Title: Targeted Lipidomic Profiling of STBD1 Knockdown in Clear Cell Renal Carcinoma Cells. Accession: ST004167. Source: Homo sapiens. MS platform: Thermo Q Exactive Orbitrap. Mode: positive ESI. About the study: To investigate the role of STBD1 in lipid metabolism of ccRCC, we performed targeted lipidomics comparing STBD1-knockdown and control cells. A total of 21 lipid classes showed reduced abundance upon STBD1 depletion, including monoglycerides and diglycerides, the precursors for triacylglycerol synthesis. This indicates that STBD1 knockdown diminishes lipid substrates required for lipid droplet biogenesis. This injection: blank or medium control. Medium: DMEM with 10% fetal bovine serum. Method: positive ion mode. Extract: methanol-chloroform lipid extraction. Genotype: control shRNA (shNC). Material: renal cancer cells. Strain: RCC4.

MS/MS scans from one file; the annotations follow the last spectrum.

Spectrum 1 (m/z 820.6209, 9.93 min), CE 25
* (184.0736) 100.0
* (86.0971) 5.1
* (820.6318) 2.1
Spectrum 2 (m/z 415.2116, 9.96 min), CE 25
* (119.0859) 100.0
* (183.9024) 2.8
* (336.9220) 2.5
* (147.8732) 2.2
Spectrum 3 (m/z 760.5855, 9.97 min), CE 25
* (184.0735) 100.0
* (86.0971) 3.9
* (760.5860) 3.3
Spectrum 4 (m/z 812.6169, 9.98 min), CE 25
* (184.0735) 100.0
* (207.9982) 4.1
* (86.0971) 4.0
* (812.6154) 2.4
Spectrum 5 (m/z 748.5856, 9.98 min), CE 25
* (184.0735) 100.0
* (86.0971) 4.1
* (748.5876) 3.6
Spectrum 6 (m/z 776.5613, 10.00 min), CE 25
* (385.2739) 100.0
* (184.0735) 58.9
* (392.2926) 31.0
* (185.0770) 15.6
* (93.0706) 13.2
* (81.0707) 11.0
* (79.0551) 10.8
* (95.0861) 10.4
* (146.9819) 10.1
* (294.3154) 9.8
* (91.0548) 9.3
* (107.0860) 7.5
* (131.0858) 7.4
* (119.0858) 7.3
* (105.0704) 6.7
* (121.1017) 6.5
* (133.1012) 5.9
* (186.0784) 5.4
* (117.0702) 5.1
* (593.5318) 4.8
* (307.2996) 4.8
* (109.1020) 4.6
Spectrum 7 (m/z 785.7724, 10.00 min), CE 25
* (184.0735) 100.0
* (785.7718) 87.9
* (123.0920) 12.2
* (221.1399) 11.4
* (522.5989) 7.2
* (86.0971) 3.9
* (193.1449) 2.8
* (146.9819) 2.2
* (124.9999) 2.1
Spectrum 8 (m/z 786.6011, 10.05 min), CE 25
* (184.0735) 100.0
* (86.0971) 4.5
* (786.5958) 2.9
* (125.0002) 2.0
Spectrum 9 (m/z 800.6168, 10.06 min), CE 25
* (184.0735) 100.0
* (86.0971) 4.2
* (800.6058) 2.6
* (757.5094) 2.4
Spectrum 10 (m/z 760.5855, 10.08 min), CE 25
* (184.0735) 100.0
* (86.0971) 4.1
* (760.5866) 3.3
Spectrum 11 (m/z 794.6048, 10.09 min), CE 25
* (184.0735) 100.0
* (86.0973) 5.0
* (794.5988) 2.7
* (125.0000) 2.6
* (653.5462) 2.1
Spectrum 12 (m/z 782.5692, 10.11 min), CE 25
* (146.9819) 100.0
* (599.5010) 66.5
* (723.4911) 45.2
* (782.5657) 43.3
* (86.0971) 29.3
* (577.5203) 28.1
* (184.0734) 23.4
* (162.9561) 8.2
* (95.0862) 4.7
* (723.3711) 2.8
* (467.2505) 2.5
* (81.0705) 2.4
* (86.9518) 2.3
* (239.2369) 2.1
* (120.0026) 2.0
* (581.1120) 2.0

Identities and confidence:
1 (820.6209): Likely formula C48H86NO7P ([M+H]+, ion C48H87NO7P+). Class: Glycerophospholipids.
Peak formulas, by exact mass: 86.0971 C5H12N+; 184.0736 C5H15NO4P+; 820.6318 C48H87NO7P+ precursor
2 (415.2116): Ion formula C24H31O6+; adduct and structure open.
Structure candidates, most likely first: Schizandrin, COc1cc2c(c(OC)c1OC)-c1c(cc(OC)c(OC)c1OC)CC(C)(O)C(C)C2 as [M+H-H2O]+ (0.30); Dimethyldibenzylidene sorbitol, Cc1ccc(C2OC3COC(c4ccc(C)c(C)c4)OC3C(C(O)CO)O2)cc1C as [M+H]+ (0.05); CCc1ccc(C2OC3COC(c4ccc(CC)cc4)OC3C(C(O)CO)O2)cc1 as [M+H]+ (0.03); not listed (0.62)
Peak formulas, by exact mass: 119.0859 C9H11+
3 (760.5855): Likely formula C42H82NO8P ([M+H]+, ion C42H83NO8P+). Class: Glycerophospholipids.
Peak formulas, by exact mass: 184.0735 C5H15NO4P+; 760.5860 C42H83NO8P+ precursor
4 (812.6169): Lipid PC 38:3 (C46H86NO8P, [M+H]+); chains and positions are not fixed.
Peak formulas, by exact mass: 86.0971 C5H12N+; 184.0735 C5H15NO4P+; 812.6154 C46H87NO8P+ precursor
5 (748.5856): Likely formula C41H82NO8P ([M+H]+, ion C41H83NO8P+). Class: Glycerophospholipids.
Peak formulas, by exact mass: 86.0971 C5H12N+; 184.0735 C5H15NO4P+; 748.5876 C41H83NO8P+ precursor
6 (776.5613): Ion formula C45H79NO7P+; adduct and structure open. Class: Glycerophospholipids.
Peak formulas, by exact mass: 79.0551 C6H7+; 81.0707 C6H9+; 91.0548 C7H7+; 93.0706 C7H9+; 95.0861 C7H11+; 105.0704 C8H9+; 107.0860 C8H11+; 109.1020 C8H13+; 117.0702 C9H9+; 119.0858 C9H11+; 121.1017 C9H13+; 131.0858 C10H11+; 133.1012 C10H13+; 184.0735 C5H15NO4P+; 385.2739 C18H42O6P+
7 (785.7724): No annotation.
8 (786.6011): Ion formula C44H85NO8P+; adduct and structure open. Class: Glycerophospholipids.
Peak formulas, by exact mass: 86.0971 C5H12N+; 184.0735 C5H15NO4P+; 786.5958 C44H85NO8P+ precursor
9 (800.6168): Ion formula C45H87NO8P+; adduct and structure open.
Peak formulas, by exact mass: 86.0971 C5H12N+; 184.0735 C5H15NO4P+
10 (760.5855): Likely formula C42H82NO8P ([M+H]+, ion C42H83NO8P+). Class: Glycerophospholipids.
Peak formulas, by exact mass: 86.0971 C5H12N+; 184.0735 C5H15NO4P+; 760.5866 C42H83NO8P+ precursor
11 (794.6048): ether phosphatidylcholine; PC O-38:5; C46H84NO7P; [M+H]+.
Peak formulas, by exact mass: 86.0973 C5H12N+; 184.0735 C5H15NO4P+
12 (782.5692): Lipid PC 34:1 (C42H82NO8P, [M+Na]+); chains and positions are not fixed.
Peak formulas, by exact mass: 86.0971 C5H12N+; 95.0862 C7H11+; 146.9819 C2H5NaO4P+; 782.5657 C42H82NNaO8P+ precursor
